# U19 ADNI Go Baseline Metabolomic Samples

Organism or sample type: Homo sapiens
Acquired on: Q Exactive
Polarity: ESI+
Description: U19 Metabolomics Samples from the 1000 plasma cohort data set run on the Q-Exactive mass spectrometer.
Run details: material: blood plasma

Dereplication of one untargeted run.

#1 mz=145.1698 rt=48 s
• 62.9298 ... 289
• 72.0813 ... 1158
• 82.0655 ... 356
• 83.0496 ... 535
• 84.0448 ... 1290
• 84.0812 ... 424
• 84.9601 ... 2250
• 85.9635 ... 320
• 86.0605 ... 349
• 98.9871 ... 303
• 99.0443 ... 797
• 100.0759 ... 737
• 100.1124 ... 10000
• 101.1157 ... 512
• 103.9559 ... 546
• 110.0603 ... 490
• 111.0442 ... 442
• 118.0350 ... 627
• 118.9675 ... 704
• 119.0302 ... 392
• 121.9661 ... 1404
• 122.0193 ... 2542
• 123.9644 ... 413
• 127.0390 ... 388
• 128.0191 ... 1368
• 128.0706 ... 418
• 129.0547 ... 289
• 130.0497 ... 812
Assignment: Ion C8H21N2+, likely [M+H]+ of C8H20N2; structure open. Class: Organonitrogen compounds. Confidence 0.91.
Assigned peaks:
- 72.0813 C4H10N+
- 100.1124 C6H14N+

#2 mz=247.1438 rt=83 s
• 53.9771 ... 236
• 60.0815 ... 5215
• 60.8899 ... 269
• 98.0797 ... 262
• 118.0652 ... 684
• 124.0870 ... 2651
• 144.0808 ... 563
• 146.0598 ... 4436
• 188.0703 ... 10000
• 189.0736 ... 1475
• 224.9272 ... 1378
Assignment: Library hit: Hypaphorine; C14H18N2O2; [M+H]+; C[N+](C)(C)C(Cc1c[nH]c2ccccc12)C(=O)[O-]. Class: Organic acids and derivatives / Carboxylic acids and derivatives.
Assigned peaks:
- 60.0815 C3H10N+ protonated trimethylamine
- 118.0652 C8H8N+
- 144.0808 C10H10N+
- 146.0598 C9H8NO+
- 188.0703 C11H10NO2+

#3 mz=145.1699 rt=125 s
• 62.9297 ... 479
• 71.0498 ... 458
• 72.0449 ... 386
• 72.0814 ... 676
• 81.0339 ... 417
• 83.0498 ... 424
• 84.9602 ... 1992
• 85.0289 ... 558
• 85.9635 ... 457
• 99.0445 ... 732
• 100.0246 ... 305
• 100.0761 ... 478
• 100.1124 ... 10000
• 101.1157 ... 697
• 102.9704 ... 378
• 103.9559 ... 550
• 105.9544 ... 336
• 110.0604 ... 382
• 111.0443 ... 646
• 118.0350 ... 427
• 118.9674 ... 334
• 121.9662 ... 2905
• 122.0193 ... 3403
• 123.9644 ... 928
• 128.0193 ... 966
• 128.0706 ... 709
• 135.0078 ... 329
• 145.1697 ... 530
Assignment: Ion C8H21N2+, likely [M+H]+ of C8H20N2; structure open. Class: Organonitrogen compounds. Confidence 0.92.
Assigned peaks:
- 72.0814 C4H10N+
- 100.1124 C6H14N+
- 145.1697 C8H21N2+ precursor

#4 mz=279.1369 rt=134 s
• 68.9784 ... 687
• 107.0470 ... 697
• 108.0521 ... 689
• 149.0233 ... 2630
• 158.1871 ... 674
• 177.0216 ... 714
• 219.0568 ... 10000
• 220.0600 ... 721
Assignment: No annotation.

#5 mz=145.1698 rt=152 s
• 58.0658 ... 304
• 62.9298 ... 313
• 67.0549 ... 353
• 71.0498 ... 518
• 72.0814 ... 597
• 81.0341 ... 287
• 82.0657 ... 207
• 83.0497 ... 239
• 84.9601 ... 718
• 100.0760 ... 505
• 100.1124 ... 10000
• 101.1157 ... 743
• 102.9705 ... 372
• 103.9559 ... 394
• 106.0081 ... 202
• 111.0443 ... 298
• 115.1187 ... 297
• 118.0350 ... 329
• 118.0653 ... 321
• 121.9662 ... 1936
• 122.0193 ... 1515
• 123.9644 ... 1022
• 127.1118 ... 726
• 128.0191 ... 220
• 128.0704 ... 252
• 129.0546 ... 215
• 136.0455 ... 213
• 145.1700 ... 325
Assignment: Ion C8H21N2+, likely [M+H]+ of C8H20N2; structure open. Class: Organonitrogen compounds. Confidence 0.91.
Assigned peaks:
- 72.0814 C4H10N+
- 100.1124 C6H14N+
- 145.1700 C8H21N2+ precursor
Ranked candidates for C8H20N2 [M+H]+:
- N,N'-diethylbutane-1,4-diamine, CCNCCCCNCC (27%)
- other (73%)

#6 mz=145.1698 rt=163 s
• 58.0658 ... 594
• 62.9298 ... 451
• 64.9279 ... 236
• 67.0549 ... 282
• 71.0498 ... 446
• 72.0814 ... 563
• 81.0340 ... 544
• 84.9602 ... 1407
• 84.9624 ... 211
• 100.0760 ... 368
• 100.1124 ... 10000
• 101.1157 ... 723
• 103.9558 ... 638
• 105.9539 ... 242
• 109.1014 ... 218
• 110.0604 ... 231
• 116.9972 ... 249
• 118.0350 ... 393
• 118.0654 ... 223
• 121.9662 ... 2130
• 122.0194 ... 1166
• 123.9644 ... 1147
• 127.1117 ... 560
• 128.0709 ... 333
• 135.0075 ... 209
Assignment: Ion C8H21N2+, likely [M+H]+ of C8H20N2; structure open. Class: Organonitrogen compounds. Confidence 0.91.
Assigned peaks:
- 58.0658 C3H8N+
- 72.0814 C4H10N+
- 100.1124 C6H14N+
Ranked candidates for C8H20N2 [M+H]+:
- N,N'-diethylbutane-1,4-diamine, CCNCCCCNCC (27%)
- other (73%)

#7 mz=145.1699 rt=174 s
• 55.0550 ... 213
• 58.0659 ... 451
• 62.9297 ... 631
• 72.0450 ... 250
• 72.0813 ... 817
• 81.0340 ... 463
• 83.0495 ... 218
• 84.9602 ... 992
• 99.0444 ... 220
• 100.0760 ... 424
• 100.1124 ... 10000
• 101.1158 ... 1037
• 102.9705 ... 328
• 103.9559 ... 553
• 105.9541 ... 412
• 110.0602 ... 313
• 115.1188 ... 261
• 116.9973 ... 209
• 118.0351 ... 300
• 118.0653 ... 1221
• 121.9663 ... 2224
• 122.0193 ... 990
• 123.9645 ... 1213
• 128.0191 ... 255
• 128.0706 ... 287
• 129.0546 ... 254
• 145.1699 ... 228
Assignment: Ion C8H21N2+, likely [M+H]+ of C8H20N2; structure open. Class: Organonitrogen compounds. Confidence 0.91.
Assigned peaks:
- 58.0659 C3H8N+
- 72.0813 C4H10N+
- 100.1124 C6H14N+
- 145.1699 C8H21N2+ precursor
Ranked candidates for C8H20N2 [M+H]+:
- N,N'-diethylbutane-1,4-diamine, CCNCCCCNCC (27%)
- other (73%)

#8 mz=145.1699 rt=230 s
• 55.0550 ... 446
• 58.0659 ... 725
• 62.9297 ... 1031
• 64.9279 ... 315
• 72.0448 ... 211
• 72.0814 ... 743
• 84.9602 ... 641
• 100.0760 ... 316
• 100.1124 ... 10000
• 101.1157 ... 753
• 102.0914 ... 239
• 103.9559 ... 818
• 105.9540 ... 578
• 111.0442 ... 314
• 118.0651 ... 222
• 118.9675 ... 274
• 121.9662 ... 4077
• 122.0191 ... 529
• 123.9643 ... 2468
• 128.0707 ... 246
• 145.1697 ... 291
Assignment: Ion C8H21N2+, likely [M+H]+ of C8H20N2; structure open. Confidence 0.92.
Assigned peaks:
- 55.0550 C4H7+
- 58.0659 C3H8N+
- 72.0814 C4H10N+
- 100.1124 C6H14N+
- 145.1697 C8H21N2+ precursor
Ranked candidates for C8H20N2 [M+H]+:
- N,N'-diethylbutane-1,4-diamine, CCNCCCCNCC (28%)
- other (72%)

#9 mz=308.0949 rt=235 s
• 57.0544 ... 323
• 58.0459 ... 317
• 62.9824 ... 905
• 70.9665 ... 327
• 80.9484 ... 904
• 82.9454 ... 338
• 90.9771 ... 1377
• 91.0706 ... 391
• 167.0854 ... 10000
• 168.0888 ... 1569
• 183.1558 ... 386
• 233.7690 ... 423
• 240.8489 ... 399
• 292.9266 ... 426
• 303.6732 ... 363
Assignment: Unknown.

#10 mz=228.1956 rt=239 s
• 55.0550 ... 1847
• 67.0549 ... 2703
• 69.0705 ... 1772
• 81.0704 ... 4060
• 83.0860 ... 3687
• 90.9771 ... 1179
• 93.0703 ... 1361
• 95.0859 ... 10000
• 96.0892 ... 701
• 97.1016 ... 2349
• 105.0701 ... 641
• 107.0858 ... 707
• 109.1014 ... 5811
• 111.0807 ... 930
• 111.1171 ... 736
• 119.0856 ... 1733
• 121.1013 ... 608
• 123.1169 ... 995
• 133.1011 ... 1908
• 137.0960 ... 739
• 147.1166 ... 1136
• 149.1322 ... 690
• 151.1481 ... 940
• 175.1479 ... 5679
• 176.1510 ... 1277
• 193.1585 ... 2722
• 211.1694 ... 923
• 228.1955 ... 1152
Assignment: Composition C13H26NO2+; not identified further. Class: Fatty Acyls. Confidence 1.00.
Assigned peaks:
- 55.0550 C4H7+
- 67.0549 C5H7+
- 69.0705 C5H9+
- 81.0704 C6H9+
- 83.0860 C6H11+
- 93.0703 C7H9+
- 95.0859 C7H11+
- 97.1016 C7H13+
- 105.0701 C8H9+
- 107.0858 C8H11+
- 109.1014 C8H13+
- 111.0807 C7H11O+
- 111.1171 C8H15+
- 119.0856 C9H11+
- 121.1013 C9H13+
- 123.1169 C9H15+
- 133.1011 C10H13+
- 147.1166 C11H15+
- 149.1322 C11H17+
- 151.1481 C11H19+
- 175.1479 C13H19+
- 193.1585 C13H21O+
- 211.1694 C13H23O2+
- 228.1955 C13H26NO2+ precursor

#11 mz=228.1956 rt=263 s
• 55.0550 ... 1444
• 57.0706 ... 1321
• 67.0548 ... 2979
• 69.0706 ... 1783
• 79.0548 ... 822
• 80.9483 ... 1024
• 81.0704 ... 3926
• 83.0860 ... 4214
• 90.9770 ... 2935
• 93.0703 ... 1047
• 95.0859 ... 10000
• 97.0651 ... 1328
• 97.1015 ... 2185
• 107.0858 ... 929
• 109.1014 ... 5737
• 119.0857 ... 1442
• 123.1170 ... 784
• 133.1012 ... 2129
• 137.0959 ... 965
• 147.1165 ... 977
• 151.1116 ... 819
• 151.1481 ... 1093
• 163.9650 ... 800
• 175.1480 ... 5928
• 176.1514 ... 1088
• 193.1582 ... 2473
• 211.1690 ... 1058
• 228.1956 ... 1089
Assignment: Composition C13H26NO2+; not identified further. Class: Fatty Acyls. Confidence 1.00.
Assigned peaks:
- 55.0550 C4H7+
- 57.0706 C4H9+
- 67.0548 C5H7+
- 69.0706 C5H9+
- 79.0548 C6H7+
- 81.0704 C6H9+
- 83.0860 C6H11+
- 93.0703 C7H9+
- 95.0859 C7H11+
- 97.0651 C6H9O+
- 97.1015 C7H13+
- 107.0858 C8H11+
- 109.1014 C8H13+
- 119.0857 C9H11+
- 123.1170 C9H15+
- 133.1012 C10H13+
- 147.1165 C11H15+
- 151.1116 C10H15O+
- 151.1481 C11H19+
- 175.1480 C13H19+
- 193.1582 C13H21O+
- 211.1690 C13H23O2+
- 228.1956 C13H26NO2+ precursor

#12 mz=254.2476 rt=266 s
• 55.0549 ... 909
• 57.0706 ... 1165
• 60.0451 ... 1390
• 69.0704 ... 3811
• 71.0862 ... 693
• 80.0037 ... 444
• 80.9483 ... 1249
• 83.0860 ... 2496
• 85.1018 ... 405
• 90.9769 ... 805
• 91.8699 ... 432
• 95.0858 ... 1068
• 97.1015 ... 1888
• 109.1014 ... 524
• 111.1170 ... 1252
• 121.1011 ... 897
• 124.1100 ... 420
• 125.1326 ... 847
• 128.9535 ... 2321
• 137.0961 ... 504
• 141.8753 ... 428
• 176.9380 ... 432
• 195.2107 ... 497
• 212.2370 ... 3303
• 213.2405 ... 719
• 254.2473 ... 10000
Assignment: Composition C16H32NO+; not identified further. Confidence 1.00.
Assigned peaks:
- 55.0549 C4H7+
- 57.0706 C4H9+
- 60.0451 C2H6NO+
- 69.0704 C5H9+
- 71.0862 C5H11+
- 83.0860 C6H11+
- 85.1018 C6H13+
- 95.0858 C7H11+
- 97.1015 C7H13+
- 109.1014 C8H13+
- 111.1170 C8H15+
- 121.1011 C9H13+
- 125.1326 C9H17+
- 137.0961 C9H13O+
- 195.2107 C14H27+
- 212.2370 C14H30N+
- 254.2473 C16H32NO+ precursor
Ranked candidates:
- N-[(Z)-tetradec-9-enyl]acetamide, CCCCC=CCCCCCCCCNC(C)=O as [M+H]+ (12%)
- N-(3-hydroxytetradecan-2-yl)acetamide, CCCCCCCCCCCC(O)C(C)NC(C)=O as [M+H-H2O]+ (7%)
- other (81%)
